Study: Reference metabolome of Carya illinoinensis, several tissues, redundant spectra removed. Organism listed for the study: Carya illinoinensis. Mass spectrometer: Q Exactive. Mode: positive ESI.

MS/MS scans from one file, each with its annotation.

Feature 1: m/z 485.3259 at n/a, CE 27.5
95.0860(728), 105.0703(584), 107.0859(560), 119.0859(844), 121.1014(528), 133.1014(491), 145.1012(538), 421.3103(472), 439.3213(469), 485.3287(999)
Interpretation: Level 3: related to the [M+H-H2O]+ ion of enoxolone, CC1(C(=O)O)CCC2(C)CCC3(C)C(=CC(=O)C4C5(C)CCC(O)C(C)(C)C5CCC43C)C2C1, with +O2 (+31.9898 Da). Ion formula C30H45O5+. Suggests two more oxygens. Treat the relationship as a lead only.
Peak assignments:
- 95.0860 C7H11+
- 105.0703 C8H9+
- 107.0859 C8H11+
- 119.0859 C9H11+
- 121.1014 C9H13+
- 133.1014 C10H13+
- 145.1012 C11H13+
- 439.3213 C29H43O3+ (CH2O2 lost)
- 485.3287 C30H45O5+ precursor

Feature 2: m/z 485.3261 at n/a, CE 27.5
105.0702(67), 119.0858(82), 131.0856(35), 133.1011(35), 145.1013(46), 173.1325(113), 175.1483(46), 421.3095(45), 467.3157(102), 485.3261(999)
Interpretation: Level 3: related to the [M+H-H2O]+ ion of Asiatic Acid, CC1CCC2(C(=O)O)CCC3(C)C(=CCC4C5(C)CC(O)C(O)C(C)(CO)C5CCC43C)C2C1C, with +O -H2 (+13.9793 Da). Ion formula C30H45O5+. Most simply CH2 oxidized to a carbonyl, position undetermined. The scaffold is a hypothesis.
Peak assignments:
- 105.0702 C8H9+
- 119.0858 C9H11+
- 131.0856 C10H11+
- 133.1011 C10H13+
- 145.1013 C11H13+
- 173.1325 C13H17+
- 175.1483 C13H19+
- 421.3095 C29H41O2+ (CH2O2 + H2O lost)
- 467.3157 C30H43O4+ (H2O lost)
- 485.3261 C30H45O5+ precursor

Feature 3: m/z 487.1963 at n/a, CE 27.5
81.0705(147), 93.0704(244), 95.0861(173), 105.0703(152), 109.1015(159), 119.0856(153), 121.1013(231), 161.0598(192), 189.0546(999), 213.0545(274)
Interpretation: Best ion formula, uncertain: C26H31O9+. Confidence 0.70.
Peak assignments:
- 81.0705 C6H9+
- 93.0704 C7H9+
- 95.0861 C7H11+
- 105.0703 C8H9+
- 109.1015 C8H13+
- 119.0856 C9H11+
- 121.1013 C9H13+
- 161.0598 C10H9O2+
- 189.0546 C11H9O3+
- 213.0545 C13H9O3+

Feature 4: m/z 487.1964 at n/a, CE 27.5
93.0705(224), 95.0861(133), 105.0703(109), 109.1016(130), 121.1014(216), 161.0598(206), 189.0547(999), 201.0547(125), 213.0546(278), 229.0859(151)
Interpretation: Best ion formula, uncertain: C26H31O9+. Confidence 0.70.
Peak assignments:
- 93.0705 C7H9+
- 95.0861 C7H11+
- 105.0703 C8H9+
- 109.1016 C8H13+
- 121.1014 C9H13+
- 161.0598 C10H9O2+
- 189.0547 C11H9O3+
- 201.0547 C12H9O3+
- 213.0546 C13H9O3+
- 229.0859 C14H13O3+

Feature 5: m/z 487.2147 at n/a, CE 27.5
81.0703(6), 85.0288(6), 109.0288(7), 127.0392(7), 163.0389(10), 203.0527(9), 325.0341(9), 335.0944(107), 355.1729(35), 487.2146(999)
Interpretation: Ion C21H36NaO11+, likely [M+Na]+ of C21H36O11; structure open. Confidence 0.93.
Peak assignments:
- 81.0703 C6H9+
- 85.0288 C4H5O2+
- 109.0288 C6H5O2+
- 127.0392 C6H7O3+
- 163.0389 C9H7O3+
- 203.0527 C6H12NaO6+
- 335.0944 C11H20NaO10+
- 355.1729 C16H28NaO7+
- 487.2146 C21H36NaO11+ precursor

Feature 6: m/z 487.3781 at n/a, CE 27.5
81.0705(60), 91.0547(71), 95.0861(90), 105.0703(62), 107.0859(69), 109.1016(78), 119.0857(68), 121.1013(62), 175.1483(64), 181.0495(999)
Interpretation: The ion is C31H51O4+. Confidence 0.96.
Peak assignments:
- 81.0705 C6H9+
- 91.0547 C7H7+
- 95.0861 C7H11+
- 105.0703 C8H9+
- 107.0859 C8H11+
- 109.1016 C8H13+
- 119.0857 C9H11+
- 121.1013 C9H13+
- 175.1483 C13H19+
- 181.0495 C9H9O4+

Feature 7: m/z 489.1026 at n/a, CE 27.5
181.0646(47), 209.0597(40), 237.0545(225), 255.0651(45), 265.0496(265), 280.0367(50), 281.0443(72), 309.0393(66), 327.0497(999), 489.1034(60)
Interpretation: Best ion formula, uncertain: C23H21O12+. Confidence 0.77.
Peak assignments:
- 181.0646 C13H9O+
- 209.0597 C14H9O2+
- 237.0545 C15H9O3+
- 255.0651 C15H11O4+
- 265.0496 C16H9O4+
- 281.0443 C16H9O5+
- 309.0393 C17H9O6+
- 327.0497 C17H11O7+
- 489.1034 C23H21O12+ precursor

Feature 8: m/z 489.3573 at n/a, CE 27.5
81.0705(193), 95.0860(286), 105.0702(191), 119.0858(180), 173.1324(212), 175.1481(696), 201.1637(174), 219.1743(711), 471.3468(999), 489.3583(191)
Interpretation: The ion is C30H49O5+. Confidence 1.00.
Peak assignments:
- 81.0705 C6H9+
- 95.0860 C7H11+
- 105.0702 C8H9+
- 119.0858 C9H11+
- 173.1324 C13H17+
- 175.1481 C13H19+
- 201.1637 C15H21+
- 219.1743 C15H23O+
- 471.3468 C30H47O4+ (H2O lost)
- 489.3583 C30H49O5+ precursor

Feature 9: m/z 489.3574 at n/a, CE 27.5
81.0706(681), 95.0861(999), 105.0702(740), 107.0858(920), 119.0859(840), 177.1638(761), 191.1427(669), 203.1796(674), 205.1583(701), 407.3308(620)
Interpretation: The ion is C30H49O5+. Class: Prenol lipids. Confidence 1.00.
Peak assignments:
- 81.0706 C6H9+
- 95.0861 C7H11+
- 105.0702 C8H9+
- 107.0858 C8H11+
- 119.0859 C9H11+
- 177.1638 C13H21+
- 191.1427 C13H19O+
- 203.1796 C15H23+
- 205.1583 C14H21O+
- 407.3308 C29H43O+ (CH6O4 lost)

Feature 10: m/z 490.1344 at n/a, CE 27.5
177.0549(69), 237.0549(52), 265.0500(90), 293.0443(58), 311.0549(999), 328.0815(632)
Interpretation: The ion is C23H24NO11+. Confidence 0.95.
Peak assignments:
- 177.0549 C10H9O3+
- 237.0549 C15H9O3+
- 265.0500 C16H9O4+
- 293.0443 C17H9O5+
- 311.0549 C17H11O6+
- 328.0815 C17H14NO6+

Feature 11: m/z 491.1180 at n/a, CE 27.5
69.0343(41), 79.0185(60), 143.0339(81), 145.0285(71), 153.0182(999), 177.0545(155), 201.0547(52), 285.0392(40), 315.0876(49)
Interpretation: Ion C23H23O12+, likely [M+H]+ of C23H22O12; structure open. Confidence 0.91.
Candidates, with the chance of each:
- O=C(OCC1OC(Oc2ccc(O)c3cccc(O)c23)C(O)C(O)C1O)c1cc(O)c(O)c(O)c1 as [M+H]+ (0.45)
- O=C(OCC1OC(Oc2cc(O)c3cccc(O)c3c2)C(O)C(O)C1O)c1cc(O)c(O)c(O)c1 as [M+H]+ (0.11)
- O=C(OCC1OC(Oc2ccc(O)c3c2C(O)CCC3=O)C(O)C(O)C1O)c1cc(O)c(O)c(O)c1 as [M+H-H2O]+ (0.04)
- other (0.40)
Peak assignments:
- 69.0343 C4H5O+
- 79.0185 C5H3O+
- 143.0339 C6H7O4+
- 145.0285 C9H5O2+
- 153.0182 C7H5O4+
- 177.0545 C10H9O3+
- 201.0547 C12H9O3+
- 285.0392 C15H9O6+
- 315.0876 C17H15O6+

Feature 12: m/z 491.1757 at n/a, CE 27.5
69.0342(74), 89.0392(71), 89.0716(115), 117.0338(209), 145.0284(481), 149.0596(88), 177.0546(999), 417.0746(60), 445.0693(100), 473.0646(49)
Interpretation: Ion C21H31O13+, likely [M+H]+ of C21H30O13; structure open. Class: Fatty Acyls. Confidence 0.93.
Candidates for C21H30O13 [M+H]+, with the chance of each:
- COc1cc(C=CC(=O)OCC2OC(OCC(O)C(O)C(O)CO)C(O)C(O)C2O)ccc1O (in silico) (0.20)
- other (0.80)
Peak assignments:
- 69.0342 C4H5O+
- 89.0392 C7H5+
- 117.0338 C8H5O+
- 145.0284 C9H5O2+
- 149.0596 C9H9O2+
- 177.0546 C10H9O3+

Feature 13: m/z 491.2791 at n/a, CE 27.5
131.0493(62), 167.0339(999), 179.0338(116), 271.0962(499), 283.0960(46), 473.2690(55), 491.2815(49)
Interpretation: Best ion formula, uncertain: C31H39O5+. Confidence 0.76.
Peak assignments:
- 131.0493 C9H7O+
- 167.0339 C8H7O4+
- 179.0338 C9H7O4+
- 271.0962 C16H15O4+
- 283.0960 C17H15O4+
- 473.2690 C31H37O4+ (H2O lost)
- 491.2815 C31H39O5+ precursor

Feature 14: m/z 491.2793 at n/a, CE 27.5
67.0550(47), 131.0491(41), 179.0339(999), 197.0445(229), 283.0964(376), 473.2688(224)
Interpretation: Best ion formula, uncertain: C31H39O5+. Confidence 0.55.
Peak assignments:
- 67.0550 C5H7+
- 131.0491 C9H7O+
- 179.0339 C9H7O4+
- 197.0445 C9H9O5+
- 283.0964 C17H15O4+
- 473.2688 C31H37O4+ (H2O lost)

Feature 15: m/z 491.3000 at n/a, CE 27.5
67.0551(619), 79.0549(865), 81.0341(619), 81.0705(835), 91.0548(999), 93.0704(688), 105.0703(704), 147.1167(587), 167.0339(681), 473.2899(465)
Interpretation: The ion is C28H43O7+. Confidence 0.93.
Peak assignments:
- 67.0551 C5H7+
- 79.0549 C6H7+
- 81.0341 C5H5O+
- 81.0705 C6H9+
- 91.0548 C7H7+
- 93.0704 C7H9+
- 105.0703 C8H9+
- 147.1167 C11H15+
- 167.0339 C8H7O4+
- 473.2899 C28H41O6+ (H2O lost)

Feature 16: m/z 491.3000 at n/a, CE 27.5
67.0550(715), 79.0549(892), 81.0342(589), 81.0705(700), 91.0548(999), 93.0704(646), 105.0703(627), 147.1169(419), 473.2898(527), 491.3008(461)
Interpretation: The ion is C28H43O7+. Confidence 0.93.
Peak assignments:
- 67.0550 C5H7+
- 79.0549 C6H7+
- 81.0342 C5H5O+
- 81.0705 C6H9+
- 91.0548 C7H7+
- 93.0704 C7H9+
- 105.0703 C8H9+
- 147.1169 C11H15+
- 473.2898 C28H41O6+ (H2O lost)
- 491.3008 C28H43O7+ precursor

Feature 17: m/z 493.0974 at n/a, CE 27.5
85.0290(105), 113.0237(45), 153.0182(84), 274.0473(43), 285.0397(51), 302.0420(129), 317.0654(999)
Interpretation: Ion C22H21O13+, likely [M+H]+ of C22H20O13; structure open. Class: Flavonoids. Confidence 0.96.
Peak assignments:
- 85.0290 C4H5O2+
- 113.0237 C5H5O3+
- 153.0182 C7H5O4+
- 285.0397 C15H9O6+
- 302.0420 C15H10O7+•
- 317.0654 C16H13O7+

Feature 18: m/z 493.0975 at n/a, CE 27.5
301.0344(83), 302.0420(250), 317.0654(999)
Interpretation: Ion C22H21O13+, likely [M+H]+ of C22H20O13; structure open. Class: Flavonoids. Confidence 0.99.
Peak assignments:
- 301.0344 C15H9O7+
- 302.0420 C15H10O7+•
- 317.0654 C16H13O7+

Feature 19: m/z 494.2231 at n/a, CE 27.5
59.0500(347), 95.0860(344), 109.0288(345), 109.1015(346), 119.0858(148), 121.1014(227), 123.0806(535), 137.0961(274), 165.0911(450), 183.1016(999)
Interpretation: Ion C21H36NO12+, likely [M+NH4]+ of C21H32O12; structure open. Confidence 0.84.
Peak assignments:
- 59.0500 C3H7O+
- 95.0860 C7H11+
- 109.0288 C6H5O2+
- 109.1015 C8H13+
- 119.0858 C9H11+
- 121.1014 C9H13+
- 123.0806 C8H11O+
- 137.0961 C9H13O+
- 165.0911 C10H13O2+
- 183.1016 C10H15O3+

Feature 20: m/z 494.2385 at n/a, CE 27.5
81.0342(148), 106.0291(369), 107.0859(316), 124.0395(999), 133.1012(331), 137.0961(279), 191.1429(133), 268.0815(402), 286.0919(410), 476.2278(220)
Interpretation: The ion is C25H36NO9+. Confidence 0.95.
Peak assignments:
- 81.0342 C5H5O+
- 106.0291 C6H4NO+
- 107.0859 C8H11+
- 124.0395 C6H6NO2+
- 133.1012 C10H13+
- 137.0961 C9H13O+
- 191.1429 C13H19O+
- 268.0815 C12H14NO6+
- 286.0919 C12H16NO7+
- 476.2278 C25H34NO8+ (H2O lost)
